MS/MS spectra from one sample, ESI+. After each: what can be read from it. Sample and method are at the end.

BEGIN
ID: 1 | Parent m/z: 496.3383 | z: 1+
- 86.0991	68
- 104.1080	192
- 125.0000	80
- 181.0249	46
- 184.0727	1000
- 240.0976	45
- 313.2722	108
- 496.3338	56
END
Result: Lipid: LPC 16:0 (C24H50NO7P, [M+H]+). It comes off at 7.0 min.
Assigned peaks: 104.1080 = C5H14NO+ | 125.0000 = C2H6O4P+ | 184.0727 = C9H12O4+•

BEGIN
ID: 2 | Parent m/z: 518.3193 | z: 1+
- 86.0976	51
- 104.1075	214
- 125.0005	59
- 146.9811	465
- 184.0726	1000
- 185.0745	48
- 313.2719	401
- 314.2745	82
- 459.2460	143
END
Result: Composition C24H50NNaO7P+; not identified further. It comes off at 6.5 min.
Assigned peaks: 104.1075 = C5H14NO+ | 146.9811 = C2H5NaO4P+ | 184.0726 = C9H12O4+•

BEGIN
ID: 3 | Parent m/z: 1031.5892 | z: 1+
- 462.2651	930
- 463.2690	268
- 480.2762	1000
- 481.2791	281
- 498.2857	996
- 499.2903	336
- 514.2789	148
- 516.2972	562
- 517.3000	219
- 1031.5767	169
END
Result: Composition C52H91N2O14S2+; not identified further. Likely class: Steroids and steroid derivatives. It comes off at 4.6 min.
Assigned peaks: 462.2651 = C29H36NO4+

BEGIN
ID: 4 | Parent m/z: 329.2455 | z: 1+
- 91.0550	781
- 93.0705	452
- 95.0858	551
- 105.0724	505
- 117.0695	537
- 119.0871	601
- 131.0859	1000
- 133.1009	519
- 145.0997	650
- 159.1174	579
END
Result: Composition C22H33O2+; not identified further. It comes off at 8.3 min.
Assigned peaks: 91.0550 = C7H7+ | 93.0705 = C7H9+ | 95.0858 = C7H11+ | 117.0695 = C9H9+ | 131.0859 = C10H11+ | 133.1009 = C10H13+ | 159.1174 = C12H15+

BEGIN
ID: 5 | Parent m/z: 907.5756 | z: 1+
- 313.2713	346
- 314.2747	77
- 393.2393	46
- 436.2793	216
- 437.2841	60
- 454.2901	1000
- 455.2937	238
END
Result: Composition C42H89N2O14P2+; not identified further. It comes off at 6.5 min.

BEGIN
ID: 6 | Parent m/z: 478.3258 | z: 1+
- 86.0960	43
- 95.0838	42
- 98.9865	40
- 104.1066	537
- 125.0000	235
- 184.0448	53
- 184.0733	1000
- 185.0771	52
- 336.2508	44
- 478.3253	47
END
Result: Composition C24H49NO6P+; not identified further. It comes off at 6.0 min.
Assigned peaks: 86.0960 = C5H12N+ | 104.1066 = C5H14NO+ | 125.0000 = C2H6O4P+ | 184.0733 = C5H15NO4P+ | 478.3253 = C24H49NO6P+ precursor

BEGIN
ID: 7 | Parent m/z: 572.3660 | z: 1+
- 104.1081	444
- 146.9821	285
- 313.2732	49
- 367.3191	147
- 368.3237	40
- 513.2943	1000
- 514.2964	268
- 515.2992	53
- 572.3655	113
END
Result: C28H56NNaO7P+; most likely C28H56NO7P as [M+Na]+. No structure assigned. It comes off at 7.4 min.
Assigned peaks: 104.1081 = C5H14NO+ | 146.9821 = C2H5NaO4P+ | 313.2732 = C19H37O3+ | 367.3191 = C21H44NaO3+ | 513.2943 = C25H47NaO7P+ loss of C3H9N | 572.3655 = C28H56NNaO7P+ precursor

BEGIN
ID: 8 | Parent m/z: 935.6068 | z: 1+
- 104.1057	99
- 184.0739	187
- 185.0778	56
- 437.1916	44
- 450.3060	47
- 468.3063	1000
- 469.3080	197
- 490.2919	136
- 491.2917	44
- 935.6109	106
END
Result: Composition C44H93N2O14P2+; not identified further. It comes off at 6.0 min.
Assigned peaks: 184.0739 = C5H15NO4P+ | 935.6109 = C44H93N2O14P2+ precursor

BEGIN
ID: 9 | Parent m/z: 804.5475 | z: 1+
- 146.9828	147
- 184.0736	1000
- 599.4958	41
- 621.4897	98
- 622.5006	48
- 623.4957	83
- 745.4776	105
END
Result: [M+H]+ of PC 38:7, C46H78NO8P. It comes off at 8.0 min.
Assigned peaks: 184.0736 = C5H15NO4P+ | 621.4897 = C41H65O4+ | 622.5006 = C44H64NO+

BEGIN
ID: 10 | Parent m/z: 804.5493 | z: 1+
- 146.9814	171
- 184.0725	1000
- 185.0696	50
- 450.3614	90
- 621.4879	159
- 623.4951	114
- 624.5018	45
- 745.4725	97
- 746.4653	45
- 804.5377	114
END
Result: Composition C46H79NO8P+; not identified further. It comes off at 8.0 min.
Assigned peaks: 184.0725 = C9H12O4+• | 624.5018 = C40H66NO4+

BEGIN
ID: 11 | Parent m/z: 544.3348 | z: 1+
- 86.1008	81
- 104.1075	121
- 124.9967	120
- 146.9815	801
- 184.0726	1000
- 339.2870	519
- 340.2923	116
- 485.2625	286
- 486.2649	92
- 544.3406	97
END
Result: Composition C26H52NNaO7P+; not identified further. It comes off at 6.7 min.
Assigned peaks: 104.1075 = C5H14NO+ | 146.9815 = C2H5NaO4P+ | 184.0726 = C9H12O4+• | 339.2870 = C19H40NaO3+ | 544.3406 = C26H52NNaO7P+ precursor

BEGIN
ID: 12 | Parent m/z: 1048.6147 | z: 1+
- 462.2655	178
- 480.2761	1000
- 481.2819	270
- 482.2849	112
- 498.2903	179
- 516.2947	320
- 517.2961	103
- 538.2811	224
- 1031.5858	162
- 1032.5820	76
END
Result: Composition C52H94N3O14S2+; not identified further. Another ion of the same compound would help confirm this. It comes off at 4.3 min.

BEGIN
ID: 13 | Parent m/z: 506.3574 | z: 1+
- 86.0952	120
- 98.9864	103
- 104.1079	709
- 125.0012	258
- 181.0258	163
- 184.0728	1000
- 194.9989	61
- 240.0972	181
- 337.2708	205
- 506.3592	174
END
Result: [M+H]+ of LPC O-18:2, C26H52NO6P. It comes off at 7.0 min.
Assigned peaks: 104.1079 = C5H14NO+ | 181.0258 = C5H10O5P+ | 184.0728 = C5H15NO4P+ | 506.3592 = C26H53NO6P+ precursor

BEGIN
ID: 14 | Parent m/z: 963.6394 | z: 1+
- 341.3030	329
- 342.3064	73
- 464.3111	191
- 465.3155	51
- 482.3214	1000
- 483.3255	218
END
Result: Composition C46H97N2O14P2+; not identified further. It comes off at 7.2 min.

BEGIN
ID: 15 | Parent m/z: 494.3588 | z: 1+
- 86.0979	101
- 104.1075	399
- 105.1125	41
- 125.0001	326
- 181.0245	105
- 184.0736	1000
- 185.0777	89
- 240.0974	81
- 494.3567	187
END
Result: C25H53NO6P+; most likely C25H52NO6P as [M+H]+. No structure assigned. It comes off at 7.1 min.
Assigned peaks: 104.1075 = C5H14NO+ | 125.0001 = C2H6O4P+ | 184.0736 = C5H15NO4P+ | 494.3567 = C25H53NO6P+ precursor

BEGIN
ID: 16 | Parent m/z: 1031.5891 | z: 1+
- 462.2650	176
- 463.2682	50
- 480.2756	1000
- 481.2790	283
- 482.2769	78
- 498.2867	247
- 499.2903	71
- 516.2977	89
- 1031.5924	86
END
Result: Composition C52H91N2O14S2+; not identified further. It comes off at 4.4 min.
Assigned peaks: 462.2650 = C29H36NO4+ | 1031.5924 = C52H91N2O14S2+ precursor

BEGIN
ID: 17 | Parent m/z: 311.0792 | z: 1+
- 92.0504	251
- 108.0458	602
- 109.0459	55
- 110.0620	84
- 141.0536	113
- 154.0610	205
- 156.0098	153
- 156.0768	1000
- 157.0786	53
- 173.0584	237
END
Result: C12H14N4O4S, seen as [M+H]+. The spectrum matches Sulfadimethoxine, c1(S(=O)(=O)Nc2cc(OC)nc(OC)n2)ccc(N)cc1 (MSI level 2). Alternative with the same formula: Sulfadoxine (COc1ncnc(NS(=O)(=O)c2ccc(N)cc2)c1OC). It comes off at 4.3 min.
Assigned peaks: 92.0504 = C6H6N+ | 141.0536 = C5H7N3O2+• | 154.0610 = C6H8N3O2+ | 156.0098 = C4H4N4OS+• | 156.0768 = C6H10N3O2+ | 173.0584 = C9H7N3O+•

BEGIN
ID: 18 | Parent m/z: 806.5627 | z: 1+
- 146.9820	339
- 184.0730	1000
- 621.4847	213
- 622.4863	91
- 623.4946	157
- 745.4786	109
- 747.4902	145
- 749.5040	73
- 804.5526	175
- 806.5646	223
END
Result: C46H81NO8P+; most likely C46H80NO8P as [M+H]+. No structure assigned. It comes off at 8.8 min.
Assigned peaks: 184.0730 = C5H15NO4P+ | 621.4847 = C34H70O7P+ | 806.5646 = C46H81NO8P+ precursor

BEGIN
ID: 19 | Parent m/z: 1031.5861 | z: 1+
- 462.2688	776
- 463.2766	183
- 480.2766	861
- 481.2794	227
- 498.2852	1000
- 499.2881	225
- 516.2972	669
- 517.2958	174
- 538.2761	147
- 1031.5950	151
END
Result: Ion formula probably C52H91N2O14S2+. It comes off at 4.9 min.

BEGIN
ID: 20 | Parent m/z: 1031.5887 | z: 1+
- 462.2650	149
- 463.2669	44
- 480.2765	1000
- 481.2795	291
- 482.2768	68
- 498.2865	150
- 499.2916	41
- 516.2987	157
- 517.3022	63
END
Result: Composition C52H91N2O14S2+; not identified further. Likely class: Steroids and steroid derivatives. It comes off at 4.3 min.
Assigned peaks: 462.2650 = C29H36NO4+

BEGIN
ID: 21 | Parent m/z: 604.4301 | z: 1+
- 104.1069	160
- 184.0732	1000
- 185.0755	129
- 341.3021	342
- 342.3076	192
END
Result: [M+H]+ of LPC 24:2, C32H62NO7P (rule-based lipid annotation). It comes off at 8.3 min.
Assigned peaks: 104.1069 = C5H14NO+ | 184.0732 = C5H15NO4P+

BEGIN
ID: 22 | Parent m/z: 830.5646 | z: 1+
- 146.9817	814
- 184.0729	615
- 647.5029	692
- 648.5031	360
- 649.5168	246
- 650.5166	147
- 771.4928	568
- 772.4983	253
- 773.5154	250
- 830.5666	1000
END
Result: [M+Na]+ of PC 38:5, C46H82NO8P. It comes off at 8.8 min.
Assigned peaks: 146.9817 = C2H5NaO4P+ | 650.5166 = C42H68NO4+ | 771.4928 = C43H73NaO8P+ loss of C3H9N | 830.5666 = C46H82NNaO8P+ precursor

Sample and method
Source: Mus musculus
Mass spectrometer: maXis 4G
Sample: material: stomach; treatment: vehicle; extract: methanol-water (7:3)
Title: Bile acids gavage experiment
Tags: bile acids, mice
MassIVE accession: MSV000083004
